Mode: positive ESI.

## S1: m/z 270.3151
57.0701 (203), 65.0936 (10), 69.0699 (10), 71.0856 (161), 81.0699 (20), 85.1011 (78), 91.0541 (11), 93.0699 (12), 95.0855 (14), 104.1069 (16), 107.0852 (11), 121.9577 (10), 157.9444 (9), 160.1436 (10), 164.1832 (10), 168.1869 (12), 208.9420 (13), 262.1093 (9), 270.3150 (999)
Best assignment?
The ion is C18H40N+. Class: Organonitrogen compounds. Estimated probability 1.00. Observed at 9.2 min. CE 40.
Assigned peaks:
  57.0701 = C4H9+
  69.0699 = C5H9+
  71.0856 = C5H11+
  85.1011 = C6H13+
  270.3150 = C18H40N+ (precursor)

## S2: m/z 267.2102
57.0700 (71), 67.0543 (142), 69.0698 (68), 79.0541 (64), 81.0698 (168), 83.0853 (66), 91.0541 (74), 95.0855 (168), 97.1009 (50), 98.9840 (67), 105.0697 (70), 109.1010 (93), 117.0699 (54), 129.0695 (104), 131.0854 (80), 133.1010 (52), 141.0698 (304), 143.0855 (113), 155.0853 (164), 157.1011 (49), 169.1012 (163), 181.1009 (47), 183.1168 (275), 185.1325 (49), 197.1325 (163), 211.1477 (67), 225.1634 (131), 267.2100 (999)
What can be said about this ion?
The ion is C20H27+. Estimated probability 0.91. Observed at 9.1 min. CE 40.
Assigned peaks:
  57.0700 = C4H9+
  67.0543 = C5H7+
  69.0698 = C5H9+
  79.0541 = C6H7+
  81.0698 = C6H9+
  83.0853 = C6H11+
  91.0541 = C7H7+
  95.0855 = C7H11+
  97.1009 = C7H13+
  105.0697 = C8H9+
  109.1010 = C8H13+
  117.0699 = C9H9+
  129.0695 = C10H9+
  131.0854 = C10H11+
  133.1010 = C10H13+
  141.0698 = C11H9+
  143.0855 = C11H11+
  155.0853 = C12H11+
  157.1011 = C12H13+
  169.1012 = C13H13+ (C7H14 lost)
  181.1009 = C14H13+ (C6H14 lost)
  183.1168 = C14H15+ (C6H12 lost)
  185.1325 = C14H17+ (C6H10 lost)
  197.1325 = C15H17+ (C5H10 lost)
  211.1477 = C16H19+ (C4H8 lost)
  225.1634 = C17H21+ (C3H6 lost)
  267.2100 = C20H27+ (precursor)

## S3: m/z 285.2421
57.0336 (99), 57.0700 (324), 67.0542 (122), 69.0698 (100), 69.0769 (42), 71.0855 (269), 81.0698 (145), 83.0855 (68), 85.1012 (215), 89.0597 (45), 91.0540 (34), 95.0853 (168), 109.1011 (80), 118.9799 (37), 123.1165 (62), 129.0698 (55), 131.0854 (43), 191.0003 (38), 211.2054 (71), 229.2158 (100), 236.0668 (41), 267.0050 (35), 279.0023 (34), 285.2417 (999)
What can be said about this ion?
The ion is C17H33O3+. Class: Glycerolipids. Estimated probability 1.00. Observed at 9.3 min. CE 40.
Assigned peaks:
  57.0336 = C3H5O+
  57.0700 = C4H9+
  67.0542 = C5H7+
  69.0698 = C5H9+
  71.0855 = C5H11+
  81.0698 = C6H9+
  83.0855 = C6H11+
  85.1012 = C6H13+
  91.0540 = C7H7+
  95.0853 = C7H11+
  109.1011 = C8H13+
  123.1165 = C9H15+
  131.0854 = C10H11+
  211.2054 = C14H27O+ (C3H6O2 lost)
  229.2158 = C14H29O2+ (C3H4O lost)
  285.2417 = C17H33O3+ (precursor)

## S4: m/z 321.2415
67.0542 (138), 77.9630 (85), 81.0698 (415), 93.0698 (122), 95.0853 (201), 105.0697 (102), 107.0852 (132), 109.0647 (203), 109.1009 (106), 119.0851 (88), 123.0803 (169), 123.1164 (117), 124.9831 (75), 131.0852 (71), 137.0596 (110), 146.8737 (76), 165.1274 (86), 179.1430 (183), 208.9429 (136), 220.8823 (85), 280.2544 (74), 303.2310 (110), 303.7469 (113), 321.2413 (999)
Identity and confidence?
The ion is C20H33O3+. Class: Fatty Acyls. Estimated probability 1.00. Observed at 9.3 min. CE 40.
Assigned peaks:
  67.0542 = C5H7+
  81.0698 = C6H9+
  93.0698 = C7H9+
  95.0853 = C7H11+
  105.0697 = C8H9+
  107.0852 = C8H11+
  109.0647 = C7H9O+
  109.1009 = C8H13+
  119.0851 = C9H11+
  123.0803 = C8H11O+
  123.1164 = C9H15+
  131.0852 = C10H11+
  137.0596 = C8H9O2+
  165.1274 = C11H17O+
  179.1430 = C12H19O+
  303.2310 = C20H31O2+ (H2O lost)
  321.2413 = C20H33O3+ (precursor)

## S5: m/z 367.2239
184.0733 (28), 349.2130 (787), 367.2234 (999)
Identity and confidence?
The ion is C22H32NaO3+. Another ion of the same compound would help confirm this. Estimated probability 0.97. Observed at 9.2 min. CE 40.
Assigned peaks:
  349.2130 = C22H30NaO2+ (H2O lost)
  367.2234 = C22H32NaO3+ (precursor)

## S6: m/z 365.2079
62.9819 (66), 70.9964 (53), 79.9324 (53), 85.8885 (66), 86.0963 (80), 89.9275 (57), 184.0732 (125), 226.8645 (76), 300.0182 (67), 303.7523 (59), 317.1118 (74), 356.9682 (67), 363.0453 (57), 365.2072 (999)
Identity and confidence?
No confident match or formula. Observed at 9.1 min. CE 40.

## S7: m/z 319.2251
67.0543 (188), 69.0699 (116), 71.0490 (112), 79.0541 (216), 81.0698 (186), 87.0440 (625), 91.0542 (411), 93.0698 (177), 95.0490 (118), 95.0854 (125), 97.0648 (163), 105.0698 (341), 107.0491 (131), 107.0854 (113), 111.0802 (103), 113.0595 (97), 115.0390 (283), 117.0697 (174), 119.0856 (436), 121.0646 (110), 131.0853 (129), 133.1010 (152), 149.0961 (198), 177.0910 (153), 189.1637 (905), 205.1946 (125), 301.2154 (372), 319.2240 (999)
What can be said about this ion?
Unknown. Observed at 9.2 min. CE 40.

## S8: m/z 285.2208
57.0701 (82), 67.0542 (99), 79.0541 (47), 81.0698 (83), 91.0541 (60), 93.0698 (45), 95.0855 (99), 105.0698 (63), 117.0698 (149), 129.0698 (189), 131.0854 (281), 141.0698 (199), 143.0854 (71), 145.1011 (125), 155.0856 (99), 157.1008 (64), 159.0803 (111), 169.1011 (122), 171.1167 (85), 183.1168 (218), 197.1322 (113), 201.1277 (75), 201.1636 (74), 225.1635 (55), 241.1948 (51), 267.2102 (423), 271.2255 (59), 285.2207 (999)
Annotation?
The ion is C20H29O+. Estimated probability 1.00. Observed at 9.2 min. CE 40.
Assigned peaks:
  57.0701 = C4H9+
  67.0542 = C5H7+
  79.0541 = C6H7+
  81.0698 = C6H9+
  91.0541 = C7H7+
  93.0698 = C7H9+
  95.0855 = C7H11+
  105.0698 = C8H9+
  117.0698 = C9H9+
  129.0698 = C10H9+
  131.0854 = C10H11+
  141.0698 = C11H9+
  143.0854 = C11H11+
  145.1011 = C11H13+
  155.0856 = C12H11+
  157.1008 = C12H13+
  159.0803 = C11H11O+
  169.1011 = C13H13+
  171.1167 = C13H15+
  183.1168 = C14H15+
  197.1322 = C15H17+ (C5H12O lost)
  201.1277 = C14H17O+ (C6H12 lost)
  201.1636 = C15H21+ (C5H8O lost)
  225.1635 = C17H21+ (C3H8O lost)
  241.1948 = C18H25+ (C2H4O lost)
  267.2102 = C20H27+ (H2O lost)
  285.2207 = C20H29O+ (precursor)

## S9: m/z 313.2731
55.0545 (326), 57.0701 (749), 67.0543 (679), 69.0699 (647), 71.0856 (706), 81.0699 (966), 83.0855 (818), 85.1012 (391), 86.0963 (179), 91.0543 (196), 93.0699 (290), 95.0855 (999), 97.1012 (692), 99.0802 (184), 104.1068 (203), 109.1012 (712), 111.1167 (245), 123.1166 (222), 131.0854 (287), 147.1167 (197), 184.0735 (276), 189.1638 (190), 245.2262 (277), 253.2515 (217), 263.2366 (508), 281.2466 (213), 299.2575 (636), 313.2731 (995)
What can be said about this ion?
Formula only (level 4): ion C19H37O3+; adduct uncertain. Observed at 9.2 min. CE 40.
Assigned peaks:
  55.0545 = C4H7+
  57.0701 = C4H9+
  67.0543 = C5H7+
  69.0699 = C5H9+
  71.0856 = C5H11+
  81.0699 = C6H9+
  83.0855 = C6H11+
  85.1012 = C6H13+
  91.0543 = C7H7+
  93.0699 = C7H9+
  95.0855 = C7H11+
  97.1012 = C7H13+
  99.0802 = C6H11O+
  109.1012 = C8H13+
  111.1167 = C8H15+
  123.1166 = C9H15+
  131.0854 = C10H11+
  147.1167 = C11H15+
  245.2262 = C18H29+ (CH8O3 lost)
  253.2515 = C17H33O+ (C2H4O2 lost)
  263.2366 = C18H31O+ (CH6O2 lost)
  281.2466 = C18H33O2+ (CH4O lost)
  299.2575 = C18H35O3+ (CH2 lost)
  313.2731 = C19H37O3+ (precursor)

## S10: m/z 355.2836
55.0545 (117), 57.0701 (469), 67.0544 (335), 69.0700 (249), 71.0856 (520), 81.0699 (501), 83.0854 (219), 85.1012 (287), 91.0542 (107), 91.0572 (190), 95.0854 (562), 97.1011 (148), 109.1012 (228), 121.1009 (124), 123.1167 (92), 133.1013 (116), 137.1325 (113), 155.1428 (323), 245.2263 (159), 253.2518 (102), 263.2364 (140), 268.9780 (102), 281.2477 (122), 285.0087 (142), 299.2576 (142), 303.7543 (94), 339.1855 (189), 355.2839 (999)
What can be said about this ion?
The ion is C21H39O4+. Estimated probability 1.00. Observed at 9.1 min. CE 40.
Assigned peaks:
  55.0545 = C4H7+
  57.0701 = C4H9+
  67.0544 = C5H7+
  69.0700 = C5H9+
  71.0856 = C5H11+
  81.0699 = C6H9+
  83.0854 = C6H11+
  85.1012 = C6H13+
  91.0542 = C7H7+
  95.0854 = C7H11+
  97.1011 = C7H13+
  109.1012 = C8H13+
  121.1009 = C9H13+
  123.1167 = C9H15+
  133.1013 = C10H13+
  137.1325 = C10H17+
  155.1428 = C10H19O+
  245.2263 = C18H29+
  253.2518 = C17H33O+
  263.2364 = C18H31O+ (C3H8O3 lost)
  281.2477 = C18H33O2+ (C3H6O2 lost)
  299.2576 = C18H35O3+ (C3H4O lost)
  355.2839 = C21H39O4+ (precursor)

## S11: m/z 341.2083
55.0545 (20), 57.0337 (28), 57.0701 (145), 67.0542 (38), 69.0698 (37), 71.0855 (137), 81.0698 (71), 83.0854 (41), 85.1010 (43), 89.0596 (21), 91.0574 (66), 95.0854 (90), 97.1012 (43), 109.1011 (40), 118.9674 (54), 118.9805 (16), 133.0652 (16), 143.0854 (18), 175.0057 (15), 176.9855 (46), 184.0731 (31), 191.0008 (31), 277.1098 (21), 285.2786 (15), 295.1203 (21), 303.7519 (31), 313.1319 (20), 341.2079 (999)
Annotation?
The ion is C20H30NaO3+. Another ion of the same compound would help confirm this. Estimated probability 0.97. Observed at 9.2 min. CE 40.
Assigned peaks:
  55.0545 = C4H7+
  57.0337 = C3H5O+
  57.0701 = C4H9+
  67.0542 = C5H7+
  69.0698 = C5H9+
  71.0855 = C5H11+
  81.0698 = C6H9+
  83.0854 = C6H11+
  85.1010 = C6H13+
  95.0854 = C7H11+
  97.1012 = C7H13+
  109.1011 = C8H13+
  133.0652 = C9H9O+
  143.0854 = C11H11+
  341.2079 = C20H30NaO3+ (precursor)

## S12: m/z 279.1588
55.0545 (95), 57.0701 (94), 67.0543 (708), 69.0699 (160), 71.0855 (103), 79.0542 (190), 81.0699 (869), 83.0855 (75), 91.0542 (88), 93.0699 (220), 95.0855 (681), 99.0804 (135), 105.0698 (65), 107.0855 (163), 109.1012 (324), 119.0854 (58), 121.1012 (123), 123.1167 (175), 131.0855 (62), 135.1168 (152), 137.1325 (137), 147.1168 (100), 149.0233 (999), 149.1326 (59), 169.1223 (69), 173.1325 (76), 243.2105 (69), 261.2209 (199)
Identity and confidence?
Ion C16H23O4+, likely [M+H]+ of C16H22O4; structure open. Estimated probability 0.98. Observed at 9.1 min. CE 40.
Assigned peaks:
  55.0545 = C4H7+
  57.0701 = C4H9+
  67.0543 = C5H7+
  69.0699 = C5H9+
  71.0855 = C5H11+
  79.0542 = C6H7+
  81.0699 = C6H9+
  83.0855 = C6H11+
  91.0542 = C7H7+
  93.0699 = C7H9+
  95.0855 = C7H11+
  99.0804 = C6H11O+
  105.0698 = C8H9+
  107.0855 = C8H11+
  109.1012 = C8H13+
  119.0854 = C9H11+
  121.1012 = C9H13+
  123.1167 = C9H15+
  131.0855 = C10H11+
  135.1168 = C10H15+
  137.1325 = C10H17+
  147.1168 = C11H15+
  149.0233 = C8H5O3+
  149.1326 = C11H17+
  169.1223 = C10H17O2+
  173.1325 = C13H17+

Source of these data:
Species: Homo sapiens
Acquired on: Thermo Q Exactive HF-X Orbitrap
Method: reversed phase C18, positive mode
Material: monocytes (cultured cells)
Treatment: beta-glucan
This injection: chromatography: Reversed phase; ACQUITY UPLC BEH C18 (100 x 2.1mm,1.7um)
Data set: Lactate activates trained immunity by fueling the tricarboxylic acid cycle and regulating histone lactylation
